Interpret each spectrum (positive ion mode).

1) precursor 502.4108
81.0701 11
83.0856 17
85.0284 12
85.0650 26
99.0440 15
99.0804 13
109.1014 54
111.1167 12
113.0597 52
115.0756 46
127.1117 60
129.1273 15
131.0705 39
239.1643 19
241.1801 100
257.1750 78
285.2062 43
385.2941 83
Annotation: The ion is C28H56NO6+. Estimated probability 0.94. It comes off at 718 s.
Peak assignments: 385.2941: C22H41O5+ (loss of C6H15NO); 285.2062: C16H29O4+; 257.1750: C14H25O4+; 241.1801: C14H25O3+; 239.1643: C14H23O3+; 131.0705: C6H11O3+; 129.1273: C8H17O+; 127.1117: C8H15O+; 115.0756: C6H11O2+; 113.0597: C6H9O2+; 111.1167: C8H15+; 109.1014: C8H13+; 99.0804: C6H11O+; 99.0440: C5H7O2+; 85.0650: C5H9O+; 85.0284: C4H5O2+; 83.0856: C6H11+; 81.0701: C6H9+

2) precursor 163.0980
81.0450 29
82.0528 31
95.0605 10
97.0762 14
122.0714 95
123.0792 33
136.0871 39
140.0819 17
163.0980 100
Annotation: The ion is C8H11N4+. Estimated probability 1.00. It comes off at 719 s.
Peak assignments: 163.0980: C8H11N4+ precursor; 136.0871: C7H10N3+ (loss of HCN); 123.0792: C6H9N3+•; 122.0714: C6H8N3+ (loss of C2H3N); 97.0762: C5H9N2+ (loss of C3H2N2); 95.0605: C5H7N2+ (loss of C3H4N2); 81.0450: C4H5N2+ (loss of C4H6N2)

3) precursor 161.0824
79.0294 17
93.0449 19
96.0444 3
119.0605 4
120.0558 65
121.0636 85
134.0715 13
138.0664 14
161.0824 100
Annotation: The ion is C8H9N4+. Estimated probability 1.00. It comes off at 719 s.
Peak assignments: 161.0824: C8H9N4+ precursor; 134.0715: C7H8N3+ (loss of HCN); 121.0636: C6H7N3+•; 120.0558: C6H6N3+ (loss of C2H3N); 119.0605: C7H7N2+ (loss of CH2N2); 93.0449: C5H5N2+ (loss of C3H4N2); 79.0294: C4H3N2+ (loss of C4H6N2)

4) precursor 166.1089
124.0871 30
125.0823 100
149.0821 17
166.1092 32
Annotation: The ion is C7H12N5+. Estimated probability 1.00. It comes off at 719 s.
Peak assignments: 166.1092: C7H12N5+ precursor; 149.0821: C7H9N4+ (loss of NH3); 125.0823: C5H9N4+ (loss of C2H3N); 124.0871: C6H10N3+ (loss of CH2N2)

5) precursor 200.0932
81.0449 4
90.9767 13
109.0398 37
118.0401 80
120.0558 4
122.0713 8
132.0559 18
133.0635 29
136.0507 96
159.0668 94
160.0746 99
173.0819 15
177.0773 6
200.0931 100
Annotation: The ion is C10H10N5+. Estimated probability 0.93. It comes off at 720 s.
Peak assignments: 200.0931: C10H10N5+ precursor; 173.0819: C9H9N4+ (loss of HCN); 160.0746: C8H8N4+•; 159.0668: C8H7N4+ (loss of C2H3N); 133.0635: C7H7N3+•; 132.0559: C7H6N3+ (loss of C3H4N2); 122.0713: C6H8N3+ (loss of C4H2N2); 120.0558: C6H6N3+ (loss of C4H4N2); 118.0401: C6H4N3+ (loss of C4H6N2); 81.0449: C4H5N2+ (loss of C6H5N3)

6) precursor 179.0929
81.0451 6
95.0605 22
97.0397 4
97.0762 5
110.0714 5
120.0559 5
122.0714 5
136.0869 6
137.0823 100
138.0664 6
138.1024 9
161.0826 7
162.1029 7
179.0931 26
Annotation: The ion is C8H11N4O+. Estimated probability 0.96. It comes off at 720 s.
Peak assignments: 179.0931: C8H11N4O+ precursor; 161.0826: C8H9N4+ (loss of H2O); 138.0664: C6H8N3O+ (loss of C2H3N); 137.0823: C6H9N4+ (loss of C2H2O); 136.0869: C7H10N3+ (loss of HNCO); 122.0714: C6H8N3+ (loss of C2H3NO); 120.0559: C6H6N3+ (loss of C2H5NO); 110.0714: C5H8N3+ (loss of C3H3NO); 97.0762: C5H9N2+ (loss of C3H2N2O); 97.0397: C4H5N2O+ (loss of C4H6N2); 95.0605: C5H7N2+ (loss of C3H4N2O); 81.0451: C4H5N2+ (loss of C4H6N2O)

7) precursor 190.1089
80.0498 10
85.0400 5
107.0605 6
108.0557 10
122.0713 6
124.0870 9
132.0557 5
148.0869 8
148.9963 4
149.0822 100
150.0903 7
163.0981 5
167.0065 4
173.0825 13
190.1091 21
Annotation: The ion is C9H12N5+. Estimated probability 0.99. It comes off at 721 s.
Peak assignments: 190.1091: C9H12N5+ precursor; 173.0825: C9H9N4+ (loss of NH3); 163.0981: C8H11N4+ (loss of HCN); 149.0822: C7H9N4+ (loss of C2H3N); 148.0869: C8H10N3+ (loss of CH2N2); 132.0557: C7H6N3+ (loss of C2H6N2); 124.0870: C6H10N3+ (loss of C3H2N2); 122.0713: C6H8N3+ (loss of C3H4N2); 108.0557: C5H6N3+ (loss of C4H6N2); 107.0605: C6H7N2+ (loss of C3H5N3); 80.0498: C5H6N+ (loss of C4H6N4)

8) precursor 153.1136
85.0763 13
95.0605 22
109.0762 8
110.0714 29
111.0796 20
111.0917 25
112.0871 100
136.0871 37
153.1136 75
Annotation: The ion is C7H13N4+. Estimated probability 1.00. It comes off at 721 s.
Peak assignments: 153.1136: C7H13N4+ precursor; 136.0871: C7H10N3+ (loss of NH3); 112.0871: C5H10N3+ (loss of C2H3N); 111.0917: C6H11N2+ (loss of CH2N2); 110.0714: C5H8N3+ (loss of C2H5N); 109.0762: C6H9N2+ (loss of CH4N2); 95.0605: C5H7N2+ (loss of C2H6N2); 85.0763: C4H9N2+ (loss of C3H4N2)

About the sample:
Source given for the study: environmental samples
Acquired on: Q Exactive
Run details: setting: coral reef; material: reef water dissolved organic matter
Title: Moorea2021 Diel PearlJam Recharge
